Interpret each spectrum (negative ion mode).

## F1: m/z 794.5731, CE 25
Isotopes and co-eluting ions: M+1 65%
303.2327	100	C20H31O2-
283.2642	43	C18H35O2-
794.5699	27	C45H81NO8P- precursor
508.3409	9	C25H51NO7P-
259.2430	7	C19H31-
168.0424	3
-> Ion formula C45H81NO8P-; adduct and structure open. Confidence 0.98. RT = 588 s

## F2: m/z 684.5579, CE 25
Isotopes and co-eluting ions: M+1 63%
638.5515	100	C42H72NO3- loss of CH2O2
382.3113	31	C26H40NO-
606.5204	13
263.2387	12	C18H31O-
563.1983	12
128.0949	11
-> Ion formula C43H74NO5-; adduct and structure open. Confidence 0.93. RT = 594 s

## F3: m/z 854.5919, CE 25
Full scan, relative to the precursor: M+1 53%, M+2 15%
303.2328	100	C20H31O2-
794.5710	60	C45H81NO8P- loss of C2H4O2
283.2641	35	C18H35O2-
508.3405	9	C25H51NO7P-
259.2430	5	C19H31-
-> Lipid: PC 18:0_20:4 (C46H84NO8P, [M+HCOO]-). RT = 588 s

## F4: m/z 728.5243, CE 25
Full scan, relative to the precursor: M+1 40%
279.2329	100	C18H31O2-
269.2486	31	C17H33O2-
728.5246	26	C40H75NO8P- precursor
466.2935	5	C22H45NO7P-
-> Lipid: PE 17:0_18:2 (C40H76NO8P, [M-H]-). Chain lengths come from the fragments; sn-positions and double-bond positions are open. RT = 586 s

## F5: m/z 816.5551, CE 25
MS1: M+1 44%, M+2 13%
327.2329	100	C22H31O2-
309.2798	81	C20H37O2-
816.5558	53	C47H79NO8P- precursor
283.2431	42	C21H31-
506.3264	19	C32H44NO4-
229.1957	6	C17H25-
140.0109	6	C2H7NO4P-
196.0374	6	C5H11NO5P-
279.2332	6	C18H31O2-
756.5582	5
-> Lipid: PE 20:1_22:6 (C47H80NO8P, [M-H]-). RT = 591 s

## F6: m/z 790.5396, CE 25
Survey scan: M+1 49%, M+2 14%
327.2329	100	C22H31O2-
283.2697	65
790.5402	44	C45H77NO8P- precursor
480.3095	18	C23H47NO7P-
283.2371	16
140.0109	6	C2H7NO4P-
229.1960	6	C17H25-
196.0381	6	C5H11NO5P-
462.2973	4
-> Likely formula C45H78NO8P ([M-H]-, ion C45H77NO8P-). Confidence 1.00. RT = 590 s

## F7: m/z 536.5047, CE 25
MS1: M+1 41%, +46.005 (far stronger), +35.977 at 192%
536.5045	100	C34H66NO3- precursor
280.2644	48	C18H34NO-
237.2221	25	C16H29O-
506.4941	15	C33H64NO2- loss of CH2O
263.2379	13	C18H31O-
254.2487	12	C16H32NO-
296.2592	9	C18H34NO2-
504.4789	8	C33H62NO2- loss of CH4O
255.2327	8	C16H31O2-
488.4838	5	C33H62NO- loss of CH4O2
266.2490	2
-> Lipid Cer 34:1;O2 (C34H67NO3, [M-H]-), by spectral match. Sum composition; the individual chains are not resolved. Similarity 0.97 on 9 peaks. RT = 593 s

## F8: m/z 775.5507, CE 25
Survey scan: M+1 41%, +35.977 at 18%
281.2485	100	C18H33O2-
775.5497	88	C42H80O10P- precursor
283.2641	35	C18H35O2-
715.5764	22
152.9950	8	C3H6O5P-
309.2796	7	C20H37O2-
511.3046	4	C24H48O9P-
419.2583	4
-> [M-H]- of PG 18:0_18:1, C42H81O10P (rule-based lipid annotation). RT = 593 s

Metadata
Source: Mus musculus
MS platform: Thermo Q Exactive Plus Orbitrap
Sample metadata: material: liver; treatment: 24 h fasting then N-acetylcysteine; method: negative mode, reversed phase C18; time: 3 h NAC; genotype: wild type; chromatography: Reversed phase; ACQUITY UPLC CSH C18 (100 x 2.1mm,1.7um)
Project: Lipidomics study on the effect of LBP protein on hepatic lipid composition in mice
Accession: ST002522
